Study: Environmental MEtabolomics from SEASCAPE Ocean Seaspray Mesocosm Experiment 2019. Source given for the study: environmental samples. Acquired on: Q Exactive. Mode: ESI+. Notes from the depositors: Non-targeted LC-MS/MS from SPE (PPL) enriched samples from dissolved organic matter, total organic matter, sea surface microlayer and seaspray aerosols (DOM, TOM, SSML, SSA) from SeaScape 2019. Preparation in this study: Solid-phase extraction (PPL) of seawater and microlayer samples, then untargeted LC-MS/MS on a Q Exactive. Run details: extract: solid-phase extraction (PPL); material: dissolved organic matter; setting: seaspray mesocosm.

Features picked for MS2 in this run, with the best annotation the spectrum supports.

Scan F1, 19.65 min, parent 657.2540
297.123:14.94 C17H17N2O3+
425.196:9.68
439.213:39.65 C27H27N4O2+
440.220:30.71
453.231:6.20 C33H29N2+
467.245:6.87
468.249:10.89
469.186:18.99
470.192:11.00 C24H28N3O7+
481.257:5.62
483.202:66.02
484.209:19.86
494.229:10.76
509.178:7.24
509.251:6.35
510.180:19.49 C33H24N3O3+
519.204:7.60
520.208:5.90
521.217:72.22
522.227:12.92 C33H32NO5+
525.250:60.50 C31H33N4O4+
526.255:34.18
535.232:6.74
541.206:13.48 C30H29N4O6+
551.226:8.55 C31H35O9+
553.244:67.68
554.245:7.72
555.221:19.62 C28H33N3O9+•
569.237:19.56 C32H33N4O6+
570.246:100.00
571.251:6.27
579.223:35.67 C33H31N4O6+
580.229:11.96
597.230:18.41
611.248:10.31 C34H35N4O7+
639.243:6.57 C35H35N4O8+
Interpretation: Likely formula C35H36N4O9 ([M+H]+, ion C35H37N4O9+). Class: Tetrapyrroles and derivatives.

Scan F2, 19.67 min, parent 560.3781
57.070:3.79
59.049:7.50 C3H7O+
87.043:4.34 C4H7O2+
89.059:3.30
117.054:100.00 C5H9O3+
121.065:15.54 C8H9O+
135.079:2.55
147.080:10.85 C10H11O+
149.096:2.69
161.081:6.53 C7H13O4+
163.110:2.10
165.091:11.91 C10H13O2+
209.115:2.28
233.190:24.46 C16H25O+
277.216:19.48 C18H29O2+
Interpretation: Likely formula C29H50O9 ([M+NH4]+, ion C29H54NO9+). Class: Benzene and substituted derivatives.
Chance of each structure for C29H50O9 [M+NH4]+: COC(=O)COCCOCCOCCOCCOCCOCCOc1ccc(C(C)(C)CC(C)(C)C)cc1 (in silico): 22%; CCCCCCCCc1ccc(OCCOCCOCCOCCOCCOCCOCC(=O)OC)cc1: 4%; other: 74%

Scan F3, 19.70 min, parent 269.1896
95.085:4.92 C7H11+
171.080:35.06 C12H11O+
175.112:3.51
185.132:2.13
187.112:2.06
199.149:2.84
209.132:4.36 C16H17+
213.127:100.00 C15H17O+
226.135:8.25
227.143:69.92 C16H19O+
269.190:93.41 C19H25O+ (precursor)
Interpretation: Ion formula C19H25O+; adduct and structure open.

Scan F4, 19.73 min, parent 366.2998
57.070:2.80
109.101:3.70
128.143:2.56
130.159:100.00 C8H20N+
139.075:3.10
149.132:5.32 C11H17+
151.148:4.45 C11H19+
156.138:17.77 C9H18NO+
167.143:2.17
177.127:2.45
195.138:20.39 C12H19O2+
264.232:2.26
292.227:31.62 C18H30NO2+
310.237:3.85
320.294:46.04 C21H38NO+
348.289:44.80 C22H38NO2+
366.300:58.50 C22H40NO3+ (precursor)
Interpretation: Likely formula C22H39NO3 ([M+H]+, ion C22H40NO3+).

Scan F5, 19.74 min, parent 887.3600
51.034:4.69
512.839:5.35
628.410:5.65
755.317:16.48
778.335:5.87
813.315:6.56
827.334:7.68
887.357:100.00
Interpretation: Unknown.

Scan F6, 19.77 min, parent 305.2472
69.070:2.37
79.054:7.66 C6H7+
81.070:100.00 C6H9+
93.070:2.61
95.085:7.29 C7H11+
107.085:3.00
109.065:56.54 C7H9O+
109.101:11.23 C8H13+
115.075:9.48 C6H11O2+
121.101:4.07 C9H13+
123.117:9.99 C9H15+
135.117:2.94
137.132:8.62 C10H17+
149.132:3.29
177.163:3.88
305.246:5.40 C20H33O2+ (precursor)
Interpretation: Ion formula C20H33O2+; adduct and structure open.

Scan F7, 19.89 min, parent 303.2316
79.054:5.54 C6H7+
81.070:100.00 C6H9+
93.070:5.02 C7H9+
95.085:7.76 C7H11+
107.085:4.93 C8H11+
109.065:32.37 C7H9O+
109.101:4.50 C8H13+
121.101:6.19 C9H13+
123.117:4.27 C9H15+
133.101:5.62 C10H13+
135.117:8.88 C10H15+
145.101:4.83 C11H13+
147.117:5.08 C11H15+
149.096:3.95
149.133:4.19 C11H17+
157.102:4.28 C12H13+
159.117:5.82 C12H15+
169.101:4.00
173.132:5.88 C13H17+
183.117:3.83
187.112:7.01 C13H15O+
187.149:5.03 C14H19+
201.128:3.95
215.106:4.49
229.124:3.78
229.159:6.78 C16H21O+
243.138:4.34
243.174:6.04 C17H23O+
243.212:4.73
257.226:4.42 C19H29+
271.111:7.49
271.169:6.05
272.121:4.11
288.115:3.70
292.032:5.82
303.232:18.78 C20H31O2+ (precursor)
Interpretation: Ion formula C20H31O2+; adduct and structure open.

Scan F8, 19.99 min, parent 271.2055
109.101:3.47 C8H13+
145.101:1.06
149.060:1.18
159.080:1.22
159.116:2.10 C12H15+
161.096:1.31
173.096:1.41
187.112:49.34 C13H15O+
197.132:1.34
201.127:1.72
201.164:1.97
215.143:9.99 C15H19O+
229.159:4.12 C16H21O+
229.193:1.04
243.175:2.85 C17H23O+
243.210:1.66
253.195:1.93
256.182:1.94
271.206:100.00 C19H27O+ (precursor)
Interpretation: Ion formula C19H27O+; adduct and structure open.

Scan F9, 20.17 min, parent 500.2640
81.069:14.64 C6H9+
95.085:19.17 C7H11+
107.084:10.24 C8H11+
109.100:13.99 C8H13+
121.100:16.74 C9H13+
123.116:9.81 C9H15+
135.116:7.93 C10H15+
137.132:21.83 C10H17+
149.131:10.19 C11H17+
191.178:7.79 C14H23+
220.059:6.04
221.068:8.47
222.039:19.36 C10H8NO5+
236.055:54.10 C11H10NO5+
248.055:23.69 C12H10NO5+
250.036:20.81
264.050:31.91 C12H10NO6+
276.048:12.37
292.238:6.12
296.076:94.87 C13H14NO7+
302.102:6.24 C16H16NO5+
308.075:17.26
332.111:10.88
344.110:16.31
362.122:8.83 C18H20NO7+
364.137:18.69
376.138:23.54 C19H22NO7+
390.201:11.59
392.221:7.97 C25H30NO3+
408.213:16.71 C22H32O7+•
418.185:10.41 C22H28NO7+
436.210:11.46 C26H30NO5+
450.222:12.94
468.239:34.16 C27H34NO6+
479.996:8.17
500.263:100.00 C28H38NO7+ (precursor)
Interpretation: Likely formula C28H37NO7 ([M+H]+, ion C28H38NO7+).

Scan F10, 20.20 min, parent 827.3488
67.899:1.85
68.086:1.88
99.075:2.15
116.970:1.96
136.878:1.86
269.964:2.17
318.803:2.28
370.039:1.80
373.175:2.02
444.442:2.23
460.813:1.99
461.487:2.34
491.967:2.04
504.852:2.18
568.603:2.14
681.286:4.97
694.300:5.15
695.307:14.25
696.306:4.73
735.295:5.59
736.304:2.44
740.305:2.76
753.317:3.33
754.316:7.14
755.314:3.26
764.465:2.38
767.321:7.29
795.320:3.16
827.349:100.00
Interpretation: No annotation.

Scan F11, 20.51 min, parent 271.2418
81.070:2.94 C6H9+
95.085:5.33 C7H11+
107.085:3.73 C8H11+
109.101:8.45 C8H13+
119.085:4.94 C9H11+
121.101:5.04 C9H13+
123.117:5.15 C9H15+
133.101:5.70 C10H13+
135.117:7.06 C10H15+
145.101:2.99 C11H13+
147.080:3.79
147.117:8.67 C11H15+
149.132:9.60 C11H17+
155.085:2.43
159.116:5.95 C12H15+
161.132:10.67 C12H17+
163.148:6.76 C12H19+
171.116:2.32 C13H15+
173.133:3.82 C13H17+
175.148:7.50 C13H19+
187.148:8.29 C14H19+
189.126:2.37
189.163:5.43 C14H21+
197.132:4.07
201.163:17.75 C15H21+
211.148:4.80
215.143:3.05
215.179:14.78 C16H23+
228.151:3.16
228.187:3.28 C17H24+•
229.158:2.75
229.194:3.31 C17H25+
243.211:3.25 C18H27+
253.195:5.50
256.125:3.07
271.242:100.00 C20H31+ (precursor)
Interpretation: Ion formula C20H31+; adduct and structure open.

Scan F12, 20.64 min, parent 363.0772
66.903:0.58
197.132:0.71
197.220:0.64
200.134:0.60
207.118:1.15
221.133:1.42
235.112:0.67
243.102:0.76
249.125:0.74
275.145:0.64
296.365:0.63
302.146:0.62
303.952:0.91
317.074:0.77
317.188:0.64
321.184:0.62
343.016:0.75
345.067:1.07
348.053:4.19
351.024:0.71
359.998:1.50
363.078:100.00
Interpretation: No confident match or formula.

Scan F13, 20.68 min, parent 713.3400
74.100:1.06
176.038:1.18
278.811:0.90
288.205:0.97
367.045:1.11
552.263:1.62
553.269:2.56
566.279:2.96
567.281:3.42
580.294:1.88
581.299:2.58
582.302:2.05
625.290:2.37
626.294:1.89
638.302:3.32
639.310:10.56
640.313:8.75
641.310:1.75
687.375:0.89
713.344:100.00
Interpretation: No annotation.

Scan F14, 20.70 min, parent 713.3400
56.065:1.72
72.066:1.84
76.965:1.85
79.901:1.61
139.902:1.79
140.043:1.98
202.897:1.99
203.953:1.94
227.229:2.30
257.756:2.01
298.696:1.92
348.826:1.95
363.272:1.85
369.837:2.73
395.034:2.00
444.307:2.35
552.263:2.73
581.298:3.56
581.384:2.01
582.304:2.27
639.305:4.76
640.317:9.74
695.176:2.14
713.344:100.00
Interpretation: Not annotated.

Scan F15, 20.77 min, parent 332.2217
272.201:6.41 C18H26NO+
300.196:48.46 C19H26NO2+
332.222:100.00 C20H30NO3+ (precursor)
Interpretation: Ion formula C20H30NO3+; adduct and structure open.

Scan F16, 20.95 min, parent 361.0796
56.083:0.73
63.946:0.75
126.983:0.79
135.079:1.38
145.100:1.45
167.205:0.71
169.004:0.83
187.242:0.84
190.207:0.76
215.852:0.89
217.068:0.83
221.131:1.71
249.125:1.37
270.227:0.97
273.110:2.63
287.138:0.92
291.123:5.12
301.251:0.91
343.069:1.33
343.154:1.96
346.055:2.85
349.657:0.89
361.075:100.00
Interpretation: Not annotated.

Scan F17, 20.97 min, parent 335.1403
251.046:100.00 C12H12O4P+
293.093:14.67 C15H18O4P+
335.139:4.67 C18H24O4P+ (precursor)
Interpretation: Likely formula C18H23O4P ([M+H]+, ion C18H24O4P+).
Chance of each structure for C18H23O4P [M+H]+: bis(2-propan-2-ylphenyl) hydrogen phosphate, CC(C)c1ccccc1OP(=O)(O)Oc1ccccc1C(C)C: 6%; bis(4-propan-2-ylphenyl) hydrogen phosphate, CC(C)c1ccc(OP(=O)(O)Oc2ccc(C(C)C)cc2)cc1: 6%; bis(3-propan-2-ylphenyl) hydrogen phosphate, CC(C)c1cccc(OP(=O)(O)Oc2cccc(C(C)C)c2)c1: 6%; other: 82%

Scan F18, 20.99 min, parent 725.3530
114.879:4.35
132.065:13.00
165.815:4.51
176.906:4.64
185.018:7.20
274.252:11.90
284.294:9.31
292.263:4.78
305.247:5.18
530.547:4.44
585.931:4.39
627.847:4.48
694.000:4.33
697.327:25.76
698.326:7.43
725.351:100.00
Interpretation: No confident match or formula.
